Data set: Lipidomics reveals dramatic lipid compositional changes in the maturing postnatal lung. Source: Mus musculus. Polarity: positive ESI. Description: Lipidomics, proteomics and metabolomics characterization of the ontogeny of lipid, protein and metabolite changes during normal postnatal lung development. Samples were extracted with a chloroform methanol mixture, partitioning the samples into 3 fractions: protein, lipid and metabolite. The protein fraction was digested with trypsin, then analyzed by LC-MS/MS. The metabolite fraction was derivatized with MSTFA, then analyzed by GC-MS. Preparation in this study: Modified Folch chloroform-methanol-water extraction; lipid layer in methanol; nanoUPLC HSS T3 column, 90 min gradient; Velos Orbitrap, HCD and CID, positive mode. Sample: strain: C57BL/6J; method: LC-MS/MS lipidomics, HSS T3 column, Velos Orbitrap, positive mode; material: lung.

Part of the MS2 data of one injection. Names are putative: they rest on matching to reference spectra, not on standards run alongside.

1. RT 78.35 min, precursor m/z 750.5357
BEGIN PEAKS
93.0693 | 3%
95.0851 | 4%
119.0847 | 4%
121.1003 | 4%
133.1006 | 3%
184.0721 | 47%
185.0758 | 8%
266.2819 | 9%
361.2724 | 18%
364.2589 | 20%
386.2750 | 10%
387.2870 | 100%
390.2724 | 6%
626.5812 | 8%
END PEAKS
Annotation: The ion is C43H77NO7P+. Likely class: Glycerophospholipids.
Annotated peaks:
m/z 95.0851 C7H11+
m/z 119.0847 C9H11+
m/z 184.0721 C5H15NO4P+
m/z 266.2819 C18H36N+
m/z 361.2724 C23H37O3+
m/z 364.2589 C18H39NO4P+
m/z 387.2870 C25H39O3+
m/z 626.5812 C42H76NO2+

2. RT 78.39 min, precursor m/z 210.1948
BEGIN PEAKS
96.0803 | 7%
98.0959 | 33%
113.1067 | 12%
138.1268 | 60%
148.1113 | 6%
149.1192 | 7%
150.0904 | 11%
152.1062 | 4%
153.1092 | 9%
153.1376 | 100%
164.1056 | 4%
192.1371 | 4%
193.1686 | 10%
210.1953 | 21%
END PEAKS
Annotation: Likely formula C12H23N3 ([M+H]+, ion C12H24N3+).
Annotated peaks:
m/z 96.0803 C6H10N+
m/z 98.0959 C6H12N+
m/z 113.1067 C6H13N2+ (C6H11N lost)
m/z 138.1268 C9H16N+ (C3H8N2 lost)
m/z 153.1376 C9H17N2+ (C3H7N lost)
m/z 193.1686 C12H21N2+ (NH3 lost)
m/z 210.1953 C12H24N3+ precursor

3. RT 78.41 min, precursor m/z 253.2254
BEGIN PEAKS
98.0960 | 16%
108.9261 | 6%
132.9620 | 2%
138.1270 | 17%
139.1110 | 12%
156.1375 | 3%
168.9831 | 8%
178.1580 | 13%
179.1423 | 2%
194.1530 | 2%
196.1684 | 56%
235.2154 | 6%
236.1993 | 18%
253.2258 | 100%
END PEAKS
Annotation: The ion is C15H29N2O+.
Annotated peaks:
m/z 98.0960 C6H12N+
m/z 138.1270 C9H16N+
m/z 139.1110 C9H15O+
m/z 156.1375 C9H18NO+ (C6H11N lost)
m/z 178.1580 C12H20N+ (C3H9NO lost)
m/z 196.1684 C12H22NO+ (C3H7N lost)
m/z 235.2154 C15H27N2+ (H2O lost)
m/z 236.1993 C15H26NO+ (NH3 lost)
m/z 253.2258 C15H29N2O+ precursor

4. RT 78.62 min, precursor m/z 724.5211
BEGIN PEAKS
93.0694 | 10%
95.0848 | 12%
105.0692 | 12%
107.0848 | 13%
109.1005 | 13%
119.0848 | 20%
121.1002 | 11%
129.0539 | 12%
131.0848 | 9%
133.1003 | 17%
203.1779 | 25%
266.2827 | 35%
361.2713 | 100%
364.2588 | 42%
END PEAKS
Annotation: The ion is C41H75NO7P+. Likely class: Glycerophospholipids.
Annotated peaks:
m/z 93.0694 C7H9+
m/z 95.0848 C7H11+
m/z 105.0692 C8H9+
m/z 107.0848 C8H11+
m/z 109.1005 C8H13+
m/z 119.0848 C9H11+
m/z 121.1002 C9H13+
m/z 129.0539 C6H9O3+
m/z 131.0848 C10H11+
m/z 133.1003 C10H13+
m/z 203.1779 C15H23+
m/z 266.2827 C18H36N+
m/z 361.2713 C23H37O3+
m/z 364.2588 C18H39NO4P+

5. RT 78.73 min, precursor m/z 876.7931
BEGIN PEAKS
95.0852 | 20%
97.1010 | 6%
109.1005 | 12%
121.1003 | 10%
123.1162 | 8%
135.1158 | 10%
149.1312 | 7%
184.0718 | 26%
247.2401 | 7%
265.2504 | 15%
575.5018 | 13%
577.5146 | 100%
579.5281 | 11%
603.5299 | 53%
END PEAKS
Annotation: Lipid: TG 52:2 (C55H102O6, [M+NH4]+). Sum composition; the individual chains are not resolved.
Annotated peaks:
m/z 95.0852 C7H11+
m/z 97.1010 C7H13+
m/z 109.1005 C8H13+
m/z 121.1003 C9H13+
m/z 123.1162 C9H15+
m/z 135.1158 C10H15+
m/z 149.1312 C11H17+
m/z 247.2401 C18H31+
m/z 265.2504 C18H33O+
m/z 575.5018 C37H67O4+
m/z 577.5146 C37H69O4+
m/z 603.5299 C39H71O4+

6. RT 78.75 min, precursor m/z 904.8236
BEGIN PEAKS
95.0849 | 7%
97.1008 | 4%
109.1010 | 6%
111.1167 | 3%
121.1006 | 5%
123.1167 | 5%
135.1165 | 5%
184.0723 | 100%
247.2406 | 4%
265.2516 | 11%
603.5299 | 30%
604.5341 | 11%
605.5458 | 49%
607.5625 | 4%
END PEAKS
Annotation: Level 3: TG 54:2 | C57H106O6 | [M+NH4]+.
Annotated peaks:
m/z 95.0849 C7H11+
m/z 109.1010 C8H13+
m/z 121.1006 C9H13+
m/z 123.1167 C9H15+
m/z 135.1165 C10H15+
m/z 265.2516 C18H33O+
m/z 603.5299 C39H71O4+
m/z 605.5458 C39H73O4+

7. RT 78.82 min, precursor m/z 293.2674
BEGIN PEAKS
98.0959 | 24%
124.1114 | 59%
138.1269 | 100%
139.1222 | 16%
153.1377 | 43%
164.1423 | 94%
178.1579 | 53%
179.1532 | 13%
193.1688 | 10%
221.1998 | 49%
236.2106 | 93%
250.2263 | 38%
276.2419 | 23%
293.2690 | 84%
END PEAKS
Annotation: Likely formula C17H32N4 ([M+H]+, ion C17H33N4+).
Annotated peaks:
m/z 98.0959 C6H12N+
m/z 124.1114 C8H14N+
m/z 138.1269 C9H16N+
m/z 139.1222 C8H15N2+
m/z 153.1377 C9H17N2+
m/z 164.1423 C11H18N+
m/z 178.1579 C12H20N+
m/z 179.1532 C11H19N2+
m/z 193.1688 C12H21N2+
m/z 221.1998 C14H25N2+ (C3H8N2 lost)
m/z 236.2106 C14H26N3+ (C3H7N lost)
m/z 250.2263 C15H28N3+ (C2H5N lost)
m/z 276.2419 C17H30N3+ (NH3 lost)
m/z 293.2690 C17H33N4+ precursor

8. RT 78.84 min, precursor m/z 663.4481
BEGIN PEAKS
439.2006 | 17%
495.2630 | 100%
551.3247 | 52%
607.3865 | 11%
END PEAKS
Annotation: Neutral formula C42H63O4P ([M+H]+); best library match Tris(2,4-di-tert-butylphenyl)phosphate, SMILES CC(C)(C)c1ccc(OP(=O)(Oc2ccc(C(C)(C)C)cc2C(C)(C)C)Oc2ccc(C(C)(C)C)cc2C(C)(C)C)c(C(C)(C)C)c1. Compound class: Organic phosphoric acids and derivatives.
Annotated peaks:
m/z 439.2006 C26H32O4P+
m/z 495.2630 C30H40O4P+
m/z 551.3247 C34H48O4P+
m/z 607.3865 C38H56O4P+ (C4H8 lost)

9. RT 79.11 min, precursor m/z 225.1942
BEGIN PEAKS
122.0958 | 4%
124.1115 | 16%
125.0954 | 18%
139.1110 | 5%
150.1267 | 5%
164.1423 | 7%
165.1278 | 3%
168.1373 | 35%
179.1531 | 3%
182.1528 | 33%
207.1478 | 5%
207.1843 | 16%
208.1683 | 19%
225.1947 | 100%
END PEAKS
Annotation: Likely formula C13H24N2O ([M+H]+, ion C13H25N2O+).
Annotated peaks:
m/z 122.0958 C8H12N+
m/z 124.1115 C8H14N+
m/z 125.0954 C8H13O+
m/z 139.1110 C9H15O+ (C4H10N2 lost)
m/z 150.1267 C10H16N+ (C3H9NO lost)
m/z 164.1423 C11H18N+ (C2H7NO lost)
m/z 168.1373 C10H18NO+ (C3H7N lost)
m/z 179.1531 C11H19N2+ (C2H6O lost)
m/z 182.1528 C11H20NO+ (C2H5N lost)
m/z 207.1843 C13H23N2+ (H2O lost)
m/z 208.1683 C13H22NO+ (NH3 lost)
m/z 225.1947 C13H25N2O+ precursor

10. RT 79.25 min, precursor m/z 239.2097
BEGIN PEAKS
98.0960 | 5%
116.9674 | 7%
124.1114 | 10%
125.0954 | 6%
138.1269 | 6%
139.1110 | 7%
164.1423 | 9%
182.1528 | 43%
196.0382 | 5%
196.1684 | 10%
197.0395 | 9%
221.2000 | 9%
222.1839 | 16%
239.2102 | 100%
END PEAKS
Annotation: Likely formula C14H26N2O ([M+H]+, ion C14H27N2O+).
Annotated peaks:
m/z 98.0960 C6H12N+
m/z 124.1114 C8H14N+
m/z 125.0954 C8H13O+
m/z 138.1269 C9H16N+
m/z 139.1110 C9H15O+
m/z 164.1423 C11H18N+ (C3H9NO lost)
m/z 182.1528 C11H20NO+ (C3H7N lost)
m/z 196.1684 C12H22NO+ (C2H5N lost)
m/z 221.2000 C14H25N2+ (H2O lost)
m/z 222.1839 C14H24NO+ (NH3 lost)
m/z 239.2102 C14H27N2O+ precursor

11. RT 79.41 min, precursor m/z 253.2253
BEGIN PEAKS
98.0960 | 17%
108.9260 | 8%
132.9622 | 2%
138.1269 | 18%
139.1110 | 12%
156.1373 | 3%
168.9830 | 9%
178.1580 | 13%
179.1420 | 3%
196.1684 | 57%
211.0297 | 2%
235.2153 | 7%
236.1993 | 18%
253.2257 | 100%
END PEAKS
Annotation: The ion is C15H29N2O+.
Annotated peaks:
m/z 98.0960 C6H12N+
m/z 138.1269 C9H16N+
m/z 139.1110 C9H15O+
m/z 156.1373 C9H18NO+ (C6H11N lost)
m/z 178.1580 C12H20N+ (C3H9NO lost)
m/z 179.1420 C12H19O+ (C3H10N2 lost)
m/z 196.1684 C12H22NO+ (C3H7N lost)
m/z 235.2153 C15H27N2+ (H2O lost)
m/z 236.1993 C15H26NO+ (NH3 lost)
m/z 253.2257 C15H29N2O+ precursor

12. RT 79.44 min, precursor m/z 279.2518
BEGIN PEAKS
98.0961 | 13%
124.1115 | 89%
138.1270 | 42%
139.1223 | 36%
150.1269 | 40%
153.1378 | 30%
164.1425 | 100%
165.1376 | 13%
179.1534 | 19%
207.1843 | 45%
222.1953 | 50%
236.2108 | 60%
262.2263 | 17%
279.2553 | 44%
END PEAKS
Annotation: Likely formula C16H30N4 ([M+H]+, ion C16H31N4+).
Annotated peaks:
m/z 98.0961 C6H12N+
m/z 124.1115 C8H14N+
m/z 138.1270 C9H16N+
m/z 139.1223 C8H15N2+
m/z 150.1269 C10H16N+
m/z 153.1378 C9H17N2+
m/z 164.1425 C11H18N+
m/z 165.1376 C10H17N2+
m/z 179.1534 C11H19N2+
m/z 207.1843 C13H23N2+ (C3H8N2 lost)
m/z 222.1953 C13H24N3+ (C3H7N lost)
m/z 236.2108 C14H26N3+ (C2H5N lost)
m/z 262.2263 C16H28N3+ (NH3 lost)
m/z 279.2553 C16H31N4+ precursor

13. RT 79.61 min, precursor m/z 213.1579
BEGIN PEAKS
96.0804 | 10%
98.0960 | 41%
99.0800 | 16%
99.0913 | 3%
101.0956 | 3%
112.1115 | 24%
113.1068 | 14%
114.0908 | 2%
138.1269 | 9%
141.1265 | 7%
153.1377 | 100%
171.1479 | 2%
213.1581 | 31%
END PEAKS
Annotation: The ion is C11H21N2O2+.
Annotated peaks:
m/z 96.0804 C6H10N+
m/z 98.0960 C6H12N+
m/z 99.0800 C6H11O+
m/z 112.1115 C7H14N+
m/z 113.1068 C6H13N2+
m/z 138.1269 C9H16N+ (C2H5NO2 lost)
m/z 141.1265 C9H17O+ (C2H4N2O lost)
m/z 153.1377 C9H17N2+ (C2H4O2 lost)
m/z 213.1581 C11H21N2O2+ precursor

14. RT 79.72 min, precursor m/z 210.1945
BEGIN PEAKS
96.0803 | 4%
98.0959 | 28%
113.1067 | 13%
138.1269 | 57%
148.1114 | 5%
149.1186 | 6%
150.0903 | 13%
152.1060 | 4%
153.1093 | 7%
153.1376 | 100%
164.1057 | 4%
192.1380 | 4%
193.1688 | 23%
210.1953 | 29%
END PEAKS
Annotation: Likely formula C12H23N3 ([M+H]+, ion C12H24N3+).
Annotated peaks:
m/z 96.0803 C6H10N+
m/z 98.0959 C6H12N+
m/z 113.1067 C6H13N2+ (C6H11N lost)
m/z 138.1269 C9H16N+ (C3H8N2 lost)
m/z 153.1376 C9H17N2+ (C3H7N lost)
m/z 193.1688 C12H21N2+ (NH3 lost)
m/z 210.1953 C12H24N3+ precursor

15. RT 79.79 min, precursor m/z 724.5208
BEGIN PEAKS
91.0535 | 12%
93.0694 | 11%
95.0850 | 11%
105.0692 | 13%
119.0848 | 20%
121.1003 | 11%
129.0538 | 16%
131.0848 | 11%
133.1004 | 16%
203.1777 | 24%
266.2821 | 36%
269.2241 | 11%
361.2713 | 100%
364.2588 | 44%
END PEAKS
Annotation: The ion is C41H75NO7P+. Likely class: Glycerophospholipids.
Annotated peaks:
m/z 91.0535 C7H7+
m/z 93.0694 C7H9+
m/z 95.0850 C7H11+
m/z 105.0692 C8H9+
m/z 119.0848 C9H11+
m/z 121.1003 C9H13+
m/z 129.0538 C6H9O3+
m/z 131.0848 C10H11+
m/z 133.1004 C10H13+
m/z 203.1777 C15H23+
m/z 266.2821 C18H36N+
m/z 269.2241 C20H29+
m/z 361.2713 C23H37O3+
m/z 364.2588 C18H39NO4P+

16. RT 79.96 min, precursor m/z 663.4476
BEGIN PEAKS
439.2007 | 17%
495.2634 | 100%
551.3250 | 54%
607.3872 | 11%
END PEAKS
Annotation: [M+H]+, C42H63O4P, CC(C)(C)c1ccc(OP(=O)(Oc2ccc(C(C)(C)C)cc2C(C)(C)C)Oc2ccc(C(C)(C)C)cc2C(C)(C)C)c(C(C)(C)C)c1, Tris(2,4-di-tert-butylphenyl)phosphate [level 2] A positional isomer or stereoisomer could give the same spectrum. (Organic phosphoric acids and derivatives).
Annotated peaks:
m/z 439.2007 C26H32O4P+
m/z 495.2634 C30H40O4P+
m/z 551.3250 C34H48O4P+
m/z 607.3872 C38H56O4P+ (C4H8 lost)

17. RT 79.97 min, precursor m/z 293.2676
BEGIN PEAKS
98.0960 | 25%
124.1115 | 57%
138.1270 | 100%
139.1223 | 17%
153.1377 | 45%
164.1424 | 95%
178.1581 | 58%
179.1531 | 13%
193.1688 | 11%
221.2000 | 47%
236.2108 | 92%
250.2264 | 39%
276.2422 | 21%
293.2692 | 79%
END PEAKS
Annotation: Likely formula C17H32N4 ([M+H]+, ion C17H33N4+).
Annotated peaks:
m/z 98.0960 C6H12N+
m/z 124.1115 C8H14N+
m/z 138.1270 C9H16N+
m/z 139.1223 C8H15N2+
m/z 153.1377 C9H17N2+
m/z 164.1424 C11H18N+
m/z 178.1581 C12H20N+
m/z 179.1531 C11H19N2+
m/z 193.1688 C12H21N2+
m/z 221.2000 C14H25N2+ (C3H8N2 lost)
m/z 236.2108 C14H26N3+ (C3H7N lost)
m/z 250.2264 C15H28N3+ (C2H5N lost)
m/z 276.2422 C17H30N3+ (NH3 lost)
m/z 293.2692 C17H33N4+ precursor

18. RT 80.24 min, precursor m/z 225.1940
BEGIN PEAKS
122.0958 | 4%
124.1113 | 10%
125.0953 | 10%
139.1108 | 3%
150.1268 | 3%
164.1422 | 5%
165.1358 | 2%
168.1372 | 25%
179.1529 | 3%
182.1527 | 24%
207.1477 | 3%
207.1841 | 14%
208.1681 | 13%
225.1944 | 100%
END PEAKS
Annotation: Likely formula C13H24N2O ([M+H]+, ion C13H25N2O+).
Annotated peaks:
m/z 122.0958 C8H12N+
m/z 124.1113 C8H14N+
m/z 125.0953 C8H13O+
m/z 139.1108 C9H15O+ (C4H10N2 lost)
m/z 150.1268 C10H16N+ (C3H9NO lost)
m/z 164.1422 C11H18N+ (C2H7NO lost)
m/z 168.1372 C10H18NO+ (C3H7N lost)
m/z 179.1529 C11H19N2+ (C2H6O lost)
m/z 182.1527 C11H20NO+ (C2H5N lost)
m/z 207.1841 C13H23N2+ (H2O lost)
m/z 208.1681 C13H22NO+ (NH3 lost)
m/z 225.1944 C13H25N2O+ precursor

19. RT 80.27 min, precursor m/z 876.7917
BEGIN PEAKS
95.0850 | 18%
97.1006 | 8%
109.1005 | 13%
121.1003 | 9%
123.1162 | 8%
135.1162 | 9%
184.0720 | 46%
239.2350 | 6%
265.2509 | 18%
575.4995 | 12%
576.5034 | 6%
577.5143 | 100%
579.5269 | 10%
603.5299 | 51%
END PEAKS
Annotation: [M+NH4]+ of TG 52:2, C55H102O6 (rule-based lipid annotation). Only the total of carbons and double bonds is known.
Annotated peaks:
m/z 95.0850 C7H11+
m/z 97.1006 C7H13+
m/z 109.1005 C8H13+
m/z 121.1003 C9H13+
m/z 123.1162 C9H15+
m/z 135.1162 C10H15+
m/z 239.2350 C16H31O+
m/z 265.2509 C18H33O+
m/z 575.4995 C37H67O4+
m/z 577.5143 C37H69O4+
m/z 603.5299 C39H71O4+

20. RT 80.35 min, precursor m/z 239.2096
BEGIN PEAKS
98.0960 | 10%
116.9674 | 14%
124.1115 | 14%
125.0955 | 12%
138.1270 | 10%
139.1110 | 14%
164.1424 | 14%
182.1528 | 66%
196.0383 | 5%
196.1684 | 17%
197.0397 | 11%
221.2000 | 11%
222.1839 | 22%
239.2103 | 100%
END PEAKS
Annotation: Likely formula C14H26N2O ([M+H]+, ion C14H27N2O+).
Annotated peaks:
m/z 98.0960 C6H12N+
m/z 124.1115 C8H14N+
m/z 125.0955 C8H13O+
m/z 138.1270 C9H16N+
m/z 139.1110 C9H15O+
m/z 164.1424 C11H18N+ (C3H9NO lost)
m/z 182.1528 C11H20NO+ (C3H7N lost)
m/z 196.1684 C12H22NO+ (C2H5N lost)
m/z 221.2000 C14H25N2+ (H2O lost)
m/z 222.1839 C14H24NO+ (NH3 lost)
m/z 239.2103 C14H27N2O+ precursor

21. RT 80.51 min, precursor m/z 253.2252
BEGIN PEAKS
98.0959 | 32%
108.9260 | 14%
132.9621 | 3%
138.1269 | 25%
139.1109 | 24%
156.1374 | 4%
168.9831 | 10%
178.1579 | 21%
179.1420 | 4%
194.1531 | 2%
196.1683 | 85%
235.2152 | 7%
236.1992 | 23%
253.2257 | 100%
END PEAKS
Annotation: The ion is C15H29N2O+.
Annotated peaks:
m/z 98.0959 C6H12N+
m/z 138.1269 C9H16N+
m/z 139.1109 C9H15O+
m/z 156.1374 C9H18NO+ (C6H11N lost)
m/z 178.1579 C12H20N+ (C3H9NO lost)
m/z 179.1420 C12H19O+ (C3H10N2 lost)
m/z 196.1683 C12H22NO+ (C3H7N lost)
m/z 235.2152 C15H27N2+ (H2O lost)
m/z 236.1992 C15H26NO+ (NH3 lost)
m/z 253.2257 C15H29N2O+ precursor

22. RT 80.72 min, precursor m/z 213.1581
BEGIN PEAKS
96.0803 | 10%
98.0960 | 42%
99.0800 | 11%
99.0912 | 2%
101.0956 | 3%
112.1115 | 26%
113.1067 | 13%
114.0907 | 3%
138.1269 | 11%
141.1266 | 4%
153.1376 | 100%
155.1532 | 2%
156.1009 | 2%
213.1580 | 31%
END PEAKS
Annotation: The ion is C11H21N2O2+.
Annotated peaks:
m/z 96.0803 C6H10N+
m/z 98.0960 C6H12N+
m/z 99.0800 C6H11O+
m/z 112.1115 C7H14N+
m/z 113.1067 C6H13N2+
m/z 138.1269 C9H16N+ (C2H5NO2 lost)
m/z 141.1266 C9H17O+ (C2H4N2O lost)
m/z 153.1376 C9H17N2+ (C2H4O2 lost)
m/z 213.1580 C11H21N2O2+ precursor

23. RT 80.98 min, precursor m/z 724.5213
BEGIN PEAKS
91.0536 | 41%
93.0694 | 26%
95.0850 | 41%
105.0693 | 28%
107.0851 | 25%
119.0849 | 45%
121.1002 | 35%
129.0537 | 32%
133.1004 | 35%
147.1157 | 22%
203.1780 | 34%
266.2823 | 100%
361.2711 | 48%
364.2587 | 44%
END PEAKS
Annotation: The ion is C41H75NO7P+. Likely class: Glycerophospholipids.
Annotated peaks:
m/z 91.0536 C7H7+
m/z 93.0694 C7H9+
m/z 95.0850 C7H11+
m/z 105.0693 C8H9+
m/z 107.0851 C8H11+
m/z 119.0849 C9H11+
m/z 121.1002 C9H13+
m/z 129.0537 C6H9O3+
m/z 133.1004 C10H13+
m/z 147.1157 C11H15+
m/z 203.1780 C15H23+
m/z 266.2823 C18H36N+
m/z 361.2711 C23H37O3+
m/z 364.2587 C18H39NO4P+

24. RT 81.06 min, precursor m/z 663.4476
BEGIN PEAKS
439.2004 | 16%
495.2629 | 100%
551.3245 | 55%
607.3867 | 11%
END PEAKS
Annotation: Level 2: Tris(2,4-di-tert-butylphenyl)phosphate | C42H63O4P | [M+H]+ | O(c1ccc(C(C)(C)C)cc1C(C)(C)C)P(=O)(Oc1ccc(C(C)(C)C)cc1C(C)(C)C)Oc1ccc(C(C)(C)C)cc1C(C)(C)C No standard was run, so an isomer is possible.
Annotated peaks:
m/z 439.2004 C26H32O4P+
m/z 495.2629 C30H40O4P+
m/z 551.3245 C34H48O4P+
m/z 607.3867 C38H56O4P+ (C4H8 lost)

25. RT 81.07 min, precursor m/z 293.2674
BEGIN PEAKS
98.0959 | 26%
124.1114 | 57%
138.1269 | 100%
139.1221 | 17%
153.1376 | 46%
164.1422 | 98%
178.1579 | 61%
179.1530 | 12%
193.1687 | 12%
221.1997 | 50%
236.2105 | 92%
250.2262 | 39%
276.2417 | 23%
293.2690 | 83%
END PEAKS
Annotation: Likely formula C17H32N4 ([M+H]+, ion C17H33N4+).
Annotated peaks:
m/z 98.0959 C6H12N+
m/z 124.1114 C8H14N+
m/z 138.1269 C9H16N+
m/z 139.1221 C8H15N2+
m/z 153.1376 C9H17N2+
m/z 164.1422 C11H18N+
m/z 178.1579 C12H20N+
m/z 179.1530 C11H19N2+
m/z 193.1687 C12H21N2+
m/z 221.1997 C14H25N2+ (C3H8N2 lost)
m/z 236.2105 C14H26N3+ (C3H7N lost)
m/z 250.2262 C15H28N3+ (C2H5N lost)
m/z 276.2417 C17H30N3+ (NH3 lost)
m/z 293.2690 C17H33N4+ precursor

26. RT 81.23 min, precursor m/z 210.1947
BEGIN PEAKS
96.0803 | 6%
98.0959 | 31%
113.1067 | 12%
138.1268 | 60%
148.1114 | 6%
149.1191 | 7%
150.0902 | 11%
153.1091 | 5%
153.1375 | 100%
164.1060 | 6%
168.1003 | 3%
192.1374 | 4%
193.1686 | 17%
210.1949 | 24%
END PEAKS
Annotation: Likely formula C12H23N3 ([M+H]+, ion C12H24N3+).
Annotated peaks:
m/z 96.0803 C6H10N+
m/z 98.0959 C6H12N+
m/z 113.1067 C6H13N2+ (C6H11N lost)
m/z 138.1268 C9H16N+ (C3H8N2 lost)
m/z 153.1375 C9H17N2+ (C3H7N lost)
m/z 193.1686 C12H21N2+ (NH3 lost)
m/z 210.1949 C12H24N3+ precursor

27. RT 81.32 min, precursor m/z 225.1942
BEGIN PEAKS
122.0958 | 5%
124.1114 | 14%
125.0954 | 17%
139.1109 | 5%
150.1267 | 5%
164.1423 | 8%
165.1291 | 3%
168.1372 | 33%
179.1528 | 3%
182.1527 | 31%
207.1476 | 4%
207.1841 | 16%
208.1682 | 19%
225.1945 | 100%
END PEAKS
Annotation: Likely formula C13H24N2O ([M+H]+, ion C13H25N2O+).
Annotated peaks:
m/z 122.0958 C8H12N+
m/z 124.1114 C8H14N+
m/z 125.0954 C8H13O+
m/z 139.1109 C9H15O+ (C4H10N2 lost)
m/z 150.1267 C10H16N+ (C3H9NO lost)
m/z 164.1423 C11H18N+ (C2H7NO lost)
m/z 168.1372 C10H18NO+ (C3H7N lost)
m/z 179.1528 C11H19N2+ (C2H6O lost)
m/z 182.1527 C11H20NO+ (C2H5N lost)
m/z 207.1841 C13H23N2+ (H2O lost)
m/z 208.1682 C13H22NO+ (NH3 lost)
m/z 225.1945 C13H25N2O+ precursor

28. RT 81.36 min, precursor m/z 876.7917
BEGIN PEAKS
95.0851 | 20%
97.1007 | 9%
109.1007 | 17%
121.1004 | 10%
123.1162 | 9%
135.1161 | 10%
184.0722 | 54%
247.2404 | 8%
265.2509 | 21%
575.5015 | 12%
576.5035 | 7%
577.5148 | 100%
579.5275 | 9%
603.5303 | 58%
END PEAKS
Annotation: Level 3: TG 52:2 | C55H102O6 | [M+NH4]+.
Annotated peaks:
m/z 95.0851 C7H11+
m/z 97.1007 C7H13+
m/z 109.1007 C8H13+
m/z 121.1004 C9H13+
m/z 123.1162 C9H15+
m/z 135.1161 C10H15+
m/z 247.2404 C18H31+
m/z 265.2509 C18H33O+
m/z 575.5015 C37H67O4+
m/z 577.5148 C37H69O4+
m/z 603.5303 C39H71O4+

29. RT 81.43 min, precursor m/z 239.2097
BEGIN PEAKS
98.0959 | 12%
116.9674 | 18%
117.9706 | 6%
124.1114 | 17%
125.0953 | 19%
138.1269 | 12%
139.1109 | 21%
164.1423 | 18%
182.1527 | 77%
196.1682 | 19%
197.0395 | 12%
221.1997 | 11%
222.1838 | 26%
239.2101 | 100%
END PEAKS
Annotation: Likely formula C14H26N2O ([M+H]+, ion C14H27N2O+).
Annotated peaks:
m/z 98.0959 C6H12N+
m/z 124.1114 C8H14N+
m/z 125.0953 C8H13O+
m/z 138.1269 C9H16N+
m/z 139.1109 C9H15O+
m/z 164.1423 C11H18N+ (C3H9NO lost)
m/z 182.1527 C11H20NO+ (C3H7N lost)
m/z 196.1682 C12H22NO+ (C2H5N lost)
m/z 221.1997 C14H25N2+ (H2O lost)
m/z 222.1838 C14H24NO+ (NH3 lost)
m/z 239.2101 C14H27N2O+ precursor

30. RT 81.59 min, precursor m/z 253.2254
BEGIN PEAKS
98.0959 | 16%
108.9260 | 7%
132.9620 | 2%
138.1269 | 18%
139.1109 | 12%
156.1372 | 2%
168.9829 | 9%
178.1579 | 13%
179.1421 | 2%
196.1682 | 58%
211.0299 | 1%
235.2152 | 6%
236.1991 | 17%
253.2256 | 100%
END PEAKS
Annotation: The ion is C15H29N2O+.
Annotated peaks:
m/z 98.0959 C6H12N+
m/z 138.1269 C9H16N+
m/z 139.1109 C9H15O+
m/z 156.1372 C9H18NO+ (C6H11N lost)
m/z 178.1579 C12H20N+ (C3H9NO lost)
m/z 196.1682 C12H22NO+ (C3H7N lost)
m/z 235.2152 C15H27N2+ (H2O lost)
m/z 236.1991 C15H26NO+ (NH3 lost)
m/z 253.2256 C15H29N2O+ precursor

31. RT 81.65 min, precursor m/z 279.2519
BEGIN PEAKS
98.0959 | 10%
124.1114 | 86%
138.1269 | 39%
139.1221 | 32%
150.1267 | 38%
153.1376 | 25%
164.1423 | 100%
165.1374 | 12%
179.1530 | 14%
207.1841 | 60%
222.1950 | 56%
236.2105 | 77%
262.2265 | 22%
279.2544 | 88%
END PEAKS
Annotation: Likely formula C16H30N4 ([M+H]+, ion C16H31N4+).
Annotated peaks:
m/z 98.0959 C6H12N+
m/z 124.1114 C8H14N+
m/z 138.1269 C9H16N+
m/z 139.1221 C8H15N2+
m/z 150.1267 C10H16N+
m/z 153.1376 C9H17N2+
m/z 164.1423 C11H18N+
m/z 165.1374 C10H17N2+
m/z 179.1530 C11H19N2+
m/z 207.1841 C13H23N2+ (C3H8N2 lost)
m/z 222.1950 C13H24N3+ (C3H7N lost)
m/z 236.2105 C14H26N3+ (C2H5N lost)
m/z 262.2265 C16H28N3+ (NH3 lost)
m/z 279.2544 C16H31N4+ precursor

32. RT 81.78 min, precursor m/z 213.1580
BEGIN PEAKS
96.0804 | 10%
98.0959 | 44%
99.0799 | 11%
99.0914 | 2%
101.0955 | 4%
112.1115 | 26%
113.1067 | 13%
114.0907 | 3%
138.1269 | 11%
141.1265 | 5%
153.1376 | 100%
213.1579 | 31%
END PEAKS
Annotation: The ion is C11H21N2O2+.
Annotated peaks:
m/z 96.0804 C6H10N+
m/z 98.0959 C6H12N+
m/z 99.0799 C6H11O+
m/z 112.1115 C7H14N+
m/z 113.1067 C6H13N2+
m/z 138.1269 C9H16N+ (C2H5NO2 lost)
m/z 141.1265 C9H17O+ (C2H4N2O lost)
m/z 153.1376 C9H17N2+ (C2H4O2 lost)
m/z 213.1579 C11H21N2O2+ precursor

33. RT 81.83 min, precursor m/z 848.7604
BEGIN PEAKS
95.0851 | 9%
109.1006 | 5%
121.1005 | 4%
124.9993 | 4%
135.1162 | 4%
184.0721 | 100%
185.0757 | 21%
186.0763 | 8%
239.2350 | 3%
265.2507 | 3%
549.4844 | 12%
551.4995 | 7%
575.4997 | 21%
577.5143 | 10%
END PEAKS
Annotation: Level 3: TG 50:2 | C53H98O6 | [M+NH4]+. Sum composition; the individual chains are not resolved.
Annotated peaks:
m/z 95.0851 C7H11+
m/z 109.1006 C8H13+
m/z 121.1005 C9H13+
m/z 135.1162 C10H15+
m/z 549.4844 C35H65O4+
m/z 551.4995 C35H67O4+
m/z 575.4997 C37H67O4+
m/z 577.5143 C37H69O4+
